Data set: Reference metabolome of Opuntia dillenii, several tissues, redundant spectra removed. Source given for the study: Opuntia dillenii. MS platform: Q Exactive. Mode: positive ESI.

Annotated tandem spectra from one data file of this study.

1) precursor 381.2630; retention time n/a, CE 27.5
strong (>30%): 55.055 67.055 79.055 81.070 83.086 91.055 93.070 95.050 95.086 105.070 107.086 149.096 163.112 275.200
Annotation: Ion formula C22H37O5+; adduct and structure open. Confidence 0.99.
Peak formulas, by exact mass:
  55.055 C4H7+
  67.055 C5H7+
  79.055 C6H7+
  81.070 C6H9+
  83.086 C6H11+
  91.055 C7H7+
  93.070 C7H9+
  95.050 C6H7O+
  95.086 C7H11+
  105.070 C8H9+
  107.086 C8H11+
  149.096 C10H13O+
  163.112 C11H15O+
  275.200 C18H27O2+

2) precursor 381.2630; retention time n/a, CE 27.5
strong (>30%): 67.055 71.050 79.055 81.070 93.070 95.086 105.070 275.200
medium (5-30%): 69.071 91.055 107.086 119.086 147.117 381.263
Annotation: Ion formula C22H37O5+; adduct and structure open. Confidence 0.99.
Peak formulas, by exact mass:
  67.055 C5H7+
  69.071 C5H9+
  71.050 C4H7O+
  79.055 C6H7+
  81.070 C6H9+
  91.055 C7H7+
  93.070 C7H9+
  95.086 C7H11+
  105.070 C8H9+
  107.086 C8H11+
  119.086 C9H11+
  147.117 C11H15+
  275.200 C18H27O2+
  381.263 C22H37O5+ (precursor)

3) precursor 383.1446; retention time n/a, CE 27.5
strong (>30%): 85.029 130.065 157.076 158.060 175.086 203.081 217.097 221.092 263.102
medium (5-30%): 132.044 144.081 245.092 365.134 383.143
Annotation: Likely formula C17H22N2O8 ([M+H]+, ion C17H23N2O8+). Confidence 0.92.
Peak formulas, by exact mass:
  85.029 C4H5O2+
  130.065 C9H8N+
  132.044 C8H6NO+
  144.081 C10H10N+
  157.076 C10H9N2+
  158.060 C10H8NO+
  175.086 C10H11N2O+
  203.081 C11H11N2O2+
  217.097 C12H13N2O2+
  221.092 C11H13N2O3+
  245.092 C13H13N2O3+
  263.102 C13H15N2O4+
  365.134 C17H21N2O7+
  383.143 C17H23N2O8+ (precursor)

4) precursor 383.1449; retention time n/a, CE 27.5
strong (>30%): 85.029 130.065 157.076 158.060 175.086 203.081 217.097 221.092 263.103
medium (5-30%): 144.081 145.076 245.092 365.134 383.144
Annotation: Likely formula C17H22N2O8 ([M+H]+, ion C17H23N2O8+). Confidence 0.93.
Peak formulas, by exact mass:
  85.029 C4H5O2+
  130.065 C9H8N+
  144.081 C10H10N+
  145.076 C9H9N2+
  157.076 C10H9N2+
  158.060 C10H8NO+
  175.086 C10H11N2O+
  203.081 C11H11N2O2+
  217.097 C12H13N2O2+
  221.092 C11H13N2O3+
  245.092 C13H13N2O3+
  263.103 C13H15N2O4+
  383.144 C17H23N2O8+ (precursor)

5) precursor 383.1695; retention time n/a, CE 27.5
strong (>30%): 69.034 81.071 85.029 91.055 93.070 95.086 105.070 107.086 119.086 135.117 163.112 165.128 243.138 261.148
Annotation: Ion formula C19H27O8+; adduct and structure open. Confidence 0.93.
Peak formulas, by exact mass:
  69.034 C4H5O+
  81.071 C6H9+
  85.029 C4H5O2+
  91.055 C7H7+
  93.070 C7H9+
  95.086 C7H11+
  105.070 C8H9+
  107.086 C8H11+
  119.086 C9H11+
  135.117 C10H15+
  163.112 C11H15O+
  165.128 C11H17O+
  243.138 C16H19O2+
  261.148 C16H21O3+

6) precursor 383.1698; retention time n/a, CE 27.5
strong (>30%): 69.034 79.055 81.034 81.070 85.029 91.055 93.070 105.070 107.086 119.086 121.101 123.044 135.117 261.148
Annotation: Ion formula C19H27O8+; adduct and structure open. Confidence 0.93.
Peak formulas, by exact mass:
  69.034 C4H5O+
  79.055 C6H7+
  81.034 C5H5O+
  81.070 C6H9+
  85.029 C4H5O2+
  91.055 C7H7+
  93.070 C7H9+
  105.070 C8H9+
  107.086 C8H11+
  119.086 C9H11+
  121.101 C9H13+
  123.044 C7H7O2+
  135.117 C10H15+
  261.148 C16H21O3+

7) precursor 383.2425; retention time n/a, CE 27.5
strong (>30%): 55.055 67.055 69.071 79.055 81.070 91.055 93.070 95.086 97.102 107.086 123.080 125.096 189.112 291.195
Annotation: Ion formula C21H35O6+; adduct and structure open. Confidence 1.00.
Peak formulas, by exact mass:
  55.055 C4H7+
  67.055 C5H7+
  69.071 C5H9+
  79.055 C6H7+
  81.070 C6H9+
  91.055 C7H7+
  93.070 C7H9+
  95.086 C7H11+
  97.102 C7H13+
  107.086 C8H11+
  123.080 C8H11O+
  125.096 C8H13O+
  189.112 C9H17O4+
  291.195 C18H27O3+

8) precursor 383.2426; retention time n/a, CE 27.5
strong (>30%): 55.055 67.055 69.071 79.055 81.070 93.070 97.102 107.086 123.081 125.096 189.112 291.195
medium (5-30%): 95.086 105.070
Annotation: Ion formula C21H35O6+; adduct and structure open. Confidence 1.00.
Peak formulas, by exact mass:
  55.055 C4H7+
  67.055 C5H7+
  69.071 C5H9+
  79.055 C6H7+
  81.070 C6H9+
  93.070 C7H9+
  95.086 C7H11+
  97.102 C7H13+
  105.070 C8H9+
  107.086 C8H11+
  123.081 C8H11O+
  125.096 C8H13O+
  189.112 C9H17O4+
  291.195 C18H27O3+

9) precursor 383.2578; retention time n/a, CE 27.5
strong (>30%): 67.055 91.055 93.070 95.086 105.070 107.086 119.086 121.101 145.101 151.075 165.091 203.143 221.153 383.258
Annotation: Level 3: related to the [M+H-H2O]+ ion of 5-[2-(furan-3-yl)ethyl]-8-hydroxy-5,6,8a-trimethyl-3,4,4a,6,7,8-hexahydronaphthalene-1-carboxylic acid, CC1CC(O)C2(C)C(C(=O)O)=CCCC2C1(C)CCc1ccoc1, with +C5H8 (+68.0626 Da). That gives C25H35O3+. The scaffold is a hypothesis.
Peak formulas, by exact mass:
  67.055 C5H7+
  91.055 C7H7+
  93.070 C7H9+
  95.086 C7H11+
  105.070 C8H9+
  107.086 C8H11+
  119.086 C9H11+
  121.101 C9H13+
  145.101 C11H13+
  203.143 C14H19O+
  383.258 C25H35O3+ (precursor)

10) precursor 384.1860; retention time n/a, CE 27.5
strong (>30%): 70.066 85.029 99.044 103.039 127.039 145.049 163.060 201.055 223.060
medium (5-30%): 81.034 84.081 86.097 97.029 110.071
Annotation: Ion formula C15H30NO10+; adduct and structure open. Class: Saccharolipids. Confidence 1.00.
Peak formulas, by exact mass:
  81.034 C5H5O+
  85.029 C4H5O2+
  97.029 C5H5O2+
  99.044 C5H7O2+
  103.039 C4H7O3+
  127.039 C6H7O3+
  145.049 C6H9O4+
  163.060 C6H11O5+
  201.055 C12H9O3+

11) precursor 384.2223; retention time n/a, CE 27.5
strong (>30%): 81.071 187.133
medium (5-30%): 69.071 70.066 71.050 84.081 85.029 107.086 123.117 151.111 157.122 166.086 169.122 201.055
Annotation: Likely formula C16H30O9 ([M+NH4]+, ion C16H34NO9+). Confidence 0.96.
Peak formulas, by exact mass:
  69.071 C5H9+
  71.050 C4H7O+
  81.071 C6H9+
  85.029 C4H5O2+
  107.086 C8H11+
  123.117 C9H15+
  151.111 C10H15O+
  157.122 C9H17O2+
  166.086 C9H12NO2+
  169.122 C10H17O2+
  187.133 C10H19O3+
  201.055 C12H9O3+

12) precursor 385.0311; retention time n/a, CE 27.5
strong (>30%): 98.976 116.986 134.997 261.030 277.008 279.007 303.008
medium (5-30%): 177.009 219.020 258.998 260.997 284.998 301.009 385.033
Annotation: Unassigned.

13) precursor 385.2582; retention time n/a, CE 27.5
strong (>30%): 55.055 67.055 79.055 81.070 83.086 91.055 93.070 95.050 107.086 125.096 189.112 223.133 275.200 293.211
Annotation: Ion formula C21H37O6+; adduct and structure open. Confidence 1.00.
Peak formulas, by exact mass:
  55.055 C4H7+
  67.055 C5H7+
  79.055 C6H7+
  81.070 C6H9+
  83.086 C6H11+
  91.055 C7H7+
  93.070 C7H9+
  95.050 C6H7O+
  107.086 C8H11+
  125.096 C8H13O+
  189.112 C9H17O4+
  223.133 C13H19O3+
  275.200 C18H27O2+
  293.211 C18H29O3+

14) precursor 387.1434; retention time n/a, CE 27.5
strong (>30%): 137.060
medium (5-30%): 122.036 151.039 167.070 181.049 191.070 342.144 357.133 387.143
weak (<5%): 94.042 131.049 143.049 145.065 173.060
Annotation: Ion formula C21H23O7+; adduct and structure open. Confidence 1.00.
Peak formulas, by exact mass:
  137.060 C8H9O2+
  151.039 C8H7O3+
  167.070 C9H11O3+
  181.049 C9H9O4+
  191.070 C11H11O3+
  357.133 C20H21O6+
  387.143 C21H23O7+ (precursor)

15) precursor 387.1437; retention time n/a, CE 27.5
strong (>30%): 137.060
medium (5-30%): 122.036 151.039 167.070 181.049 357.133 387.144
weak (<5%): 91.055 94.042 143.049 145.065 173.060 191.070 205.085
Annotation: Ion formula C21H23O7+; adduct and structure open. Confidence 1.00.
Peak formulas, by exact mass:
  137.060 C8H9O2+
  151.039 C8H7O3+
  167.070 C9H11O3+
  181.049 C9H9O4+
  191.070 C11H11O3+
  357.133 C20H21O6+
  387.144 C21H23O7+ (precursor)

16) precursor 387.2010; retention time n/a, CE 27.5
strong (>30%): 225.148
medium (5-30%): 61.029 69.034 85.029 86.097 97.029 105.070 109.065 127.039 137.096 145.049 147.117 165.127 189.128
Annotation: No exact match. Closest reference: Megastigm-5-en-4-one 9-glucoside, CC1=C(CCC(C)OC2OC(CO)C(O)C(O)C2O)C(C)(C)CCC1=O ([M+H]+ 373.2221), shifted by +13.9793 (+O -H2). Ion C19H31O8+, neutral C19H30O8. Treat the relationship as a lead only.
Peak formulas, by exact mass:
  61.029 C2H5O2+
  69.034 C4H5O+
  85.029 C4H5O2+
  97.029 C5H5O2+
  105.070 C8H9+
  109.065 C7H9O+
  127.039 C6H7O3+
  137.096 C9H13O+
  145.049 C6H9O4+
  147.117 C11H15+
  165.127 C11H17O+
  189.128 C13H17O+
  225.148 C13H21O3+

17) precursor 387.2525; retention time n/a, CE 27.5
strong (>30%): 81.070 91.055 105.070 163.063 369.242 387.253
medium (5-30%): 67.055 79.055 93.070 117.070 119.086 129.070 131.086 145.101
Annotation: Ion formula C24H35O4+; adduct and structure open. Class: Steroids and steroid derivatives. Confidence 1.00.
Peak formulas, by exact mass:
  67.055 C5H7+
  79.055 C6H7+
  81.070 C6H9+
  91.055 C7H7+
  93.070 C7H9+
  105.070 C8H9+
  117.070 C9H9+
  119.086 C9H11+
  129.070 C10H9+
  131.086 C10H11+
  145.101 C11H13+
  369.242 C24H33O3+
  387.253 C24H35O4+ (precursor)

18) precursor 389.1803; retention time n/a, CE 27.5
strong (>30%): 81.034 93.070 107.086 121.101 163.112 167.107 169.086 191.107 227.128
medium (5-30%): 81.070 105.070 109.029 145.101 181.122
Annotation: Likely formula C18H28O9 ([M+H]+, ion C18H29O9+). Confidence 0.92.
Peak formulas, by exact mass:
  81.034 C5H5O+
  81.070 C6H9+
  93.070 C7H9+
  105.070 C8H9+
  107.086 C8H11+
  109.029 C6H5O2+
  121.101 C9H13+
  145.101 C11H13+
  163.112 C11H15O+
  167.107 C10H15O2+
  169.086 C9H13O3+
  181.122 C11H17O2+
  191.107 C12H15O2+
  227.128 C12H19O4+

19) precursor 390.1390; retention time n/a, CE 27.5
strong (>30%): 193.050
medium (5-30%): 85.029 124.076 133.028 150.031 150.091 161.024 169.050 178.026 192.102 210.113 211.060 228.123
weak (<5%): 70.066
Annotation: Ion formula C16H24NO10+; adduct and structure open. Confidence 1.00.
Peak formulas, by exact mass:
  85.029 C4H5O2+
  133.028 C8H5O2+
  150.091 C9H12NO+
  161.024 C9H5O3+
  169.050 C8H9O4+
  178.026 C9H6O4+•
  192.102 C11H14NO2+
  193.050 C10H9O4+
  210.113 C11H16NO3+
  211.060 C10H11O5+
  228.123 C11H18NO4+

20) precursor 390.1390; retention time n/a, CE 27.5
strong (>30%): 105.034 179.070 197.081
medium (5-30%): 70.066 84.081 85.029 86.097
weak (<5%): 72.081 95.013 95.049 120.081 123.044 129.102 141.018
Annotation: Ion formula C16H24NO10+; adduct and structure open. Class: Organooxygen compounds. Confidence 1.00.
Peak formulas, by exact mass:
  85.029 C4H5O2+
  95.049 C6H7O+
  105.034 C7H5O+
  141.018 C6H5O4+
  179.070 C10H11O3+
  197.081 C10H13O4+

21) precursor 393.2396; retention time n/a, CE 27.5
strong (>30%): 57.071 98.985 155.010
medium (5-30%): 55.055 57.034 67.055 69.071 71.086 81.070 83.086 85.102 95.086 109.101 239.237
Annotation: Ion formula C19H38O6P+; adduct and structure open. Class: Glycerophospholipids. Confidence 1.00.
Peak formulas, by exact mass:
  55.055 C4H7+
  57.034 C3H5O+
  57.071 C4H9+
  67.055 C5H7+
  69.071 C5H9+
  71.086 C5H11+
  81.070 C6H9+
  83.086 C6H11+
  85.102 C6H13+
  95.086 C7H11+
  98.985 H4O4P+
  109.101 C8H13+
  155.010 C3H8O5P+
  239.237 C16H31O+
Ranked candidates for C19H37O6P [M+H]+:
  0.30 CPA(16:0/0:0), CCCCCCCCCCCCCCCC(=O)OCC1COP(=O)(O)O1
  0.70 not listed

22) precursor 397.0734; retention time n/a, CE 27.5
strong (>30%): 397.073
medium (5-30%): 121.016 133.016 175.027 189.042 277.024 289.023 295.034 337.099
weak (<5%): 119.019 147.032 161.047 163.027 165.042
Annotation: No confident match or formula.

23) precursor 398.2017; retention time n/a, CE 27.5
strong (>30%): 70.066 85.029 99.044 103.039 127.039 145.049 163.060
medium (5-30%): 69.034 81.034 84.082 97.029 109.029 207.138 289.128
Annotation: Ion formula C16H32NO10+; adduct and structure open. Confidence 1.00.
Peak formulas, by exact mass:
  69.034 C4H5O+
  81.034 C5H5O+
  85.029 C4H5O2+
  97.029 C5H5O2+
  99.044 C5H7O2+
  103.039 C4H7O3+
  109.029 C6H5O2+
  127.039 C6H7O3+
  145.049 C6H9O4+
  163.060 C6H11O5+
  207.138 C13H19O2+
  289.128 C13H21O7+

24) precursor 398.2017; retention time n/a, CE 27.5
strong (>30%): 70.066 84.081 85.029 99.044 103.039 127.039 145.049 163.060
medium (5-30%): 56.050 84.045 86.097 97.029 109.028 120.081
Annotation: Ion formula C16H32NO10+; adduct and structure open. Confidence 0.99.
Peak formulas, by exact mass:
  85.029 C4H5O2+
  97.029 C5H5O2+
  99.044 C5H7O2+
  103.039 C4H7O3+
  109.028 C6H5O2+
  127.039 C6H7O3+
  145.049 C6H9O4+
  163.060 C6H11O5+

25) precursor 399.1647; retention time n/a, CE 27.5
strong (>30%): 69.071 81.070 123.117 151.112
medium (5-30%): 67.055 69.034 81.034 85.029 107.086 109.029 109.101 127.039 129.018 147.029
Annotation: Ion formula C19H27O9+; adduct and structure open. Confidence 0.98.
Peak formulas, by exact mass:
  67.055 C5H7+
  69.034 C4H5O+
  69.071 C5H9+
  81.034 C5H5O+
  81.070 C6H9+
  85.029 C4H5O2+
  107.086 C8H11+
  109.029 C6H5O2+
  109.101 C8H13+
  123.117 C9H15+
  127.039 C6H7O3+
  129.018 C5H5O4+
  147.029 C5H7O5+
  151.112 C10H15O+

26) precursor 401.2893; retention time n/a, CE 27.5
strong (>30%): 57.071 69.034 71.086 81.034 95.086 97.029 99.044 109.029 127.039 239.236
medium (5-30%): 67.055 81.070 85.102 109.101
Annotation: Ion formula C22H41O6+; adduct and structure open. Confidence 1.00.
Peak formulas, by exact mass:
  57.071 C4H9+
  67.055 C5H7+
  69.034 C4H5O+
  71.086 C5H11+
  81.034 C5H5O+
  81.070 C6H9+
  85.102 C6H13+
  95.086 C7H11+
  97.029 C5H5O2+
  99.044 C5H7O2+
  109.029 C6H5O2+
  109.101 C8H13+
  127.039 C6H7O3+
  239.236 C16H31O+

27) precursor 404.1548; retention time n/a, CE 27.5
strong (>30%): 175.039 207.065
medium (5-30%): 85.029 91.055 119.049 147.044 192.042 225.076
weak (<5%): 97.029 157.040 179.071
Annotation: Likely formula C17H22O10 ([M+NH4]+, ion C17H26NO10+). Class: Organooxygen compounds. Confidence 1.00.
Peak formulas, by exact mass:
  85.029 C4H5O2+
  91.055 C7H7+
  119.049 C8H7O+
  147.044 C9H7O2+
  175.039 C10H7O3+
  192.042 C10H8O4+•
  207.065 C11H11O4+
  225.076 C11H13O5+
Ranked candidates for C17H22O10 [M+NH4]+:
  0.49 Sinapic acid O-glucoside, COc1cc(C=CC(=O)O)cc(OC)c1OC1OC(CO)C(O)C(O)C1O
  0.18 Sinapoylhexoside, COc1cc(C=CC(=O)OC2OC(CO)C(O)C(O)C2O)cc(OC)c1O
  0.33 not listed

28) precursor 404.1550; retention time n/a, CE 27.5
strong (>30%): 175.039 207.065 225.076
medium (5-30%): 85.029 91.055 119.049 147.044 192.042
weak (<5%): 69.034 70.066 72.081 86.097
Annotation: Likely formula C17H22O10 ([M+NH4]+, ion C17H26NO10+). Class: Organooxygen compounds. Confidence 0.97.
Peak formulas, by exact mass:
  85.029 C4H5O2+
  91.055 C7H7+
  119.049 C8H7O+
  147.044 C9H7O2+
  175.039 C10H7O3+
  192.042 C10H8O4+•
  207.065 C11H11O4+
  225.076 C11H13O5+
Ranked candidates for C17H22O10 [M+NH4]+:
  0.44 Sinapic acid O-glucoside, COc1cc(C=CC(=O)O)cc(OC)c1OC1OC(CO)C(O)C(O)C1O
  0.40 Sinapoylhexoside, COc1cc(C=CC(=O)OC2OC(CO)C(O)C(O)C2O)cc(OC)c1O
  0.16 not listed

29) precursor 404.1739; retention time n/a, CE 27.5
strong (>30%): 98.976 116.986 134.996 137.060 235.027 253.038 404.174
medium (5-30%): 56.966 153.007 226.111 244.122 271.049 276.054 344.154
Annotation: Unknown.

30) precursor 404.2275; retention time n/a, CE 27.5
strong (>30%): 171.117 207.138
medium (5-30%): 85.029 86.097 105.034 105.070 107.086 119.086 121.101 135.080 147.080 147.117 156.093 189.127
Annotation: Ion formula C19H34NO8+; adduct and structure open. Class: Prenol lipids. Confidence 1.00.
Peak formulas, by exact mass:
  85.029 C4H5O2+
  105.034 C7H5O+
  105.070 C8H9+
  107.086 C8H11+
  119.086 C9H11+
  121.101 C9H13+
  135.080 C9H11O+
  147.080 C10H11O+
  147.117 C11H15+
  156.093 C12H12+•
  171.117 C13H15+
  189.127 C13H17O+
  207.138 C13H19O2+
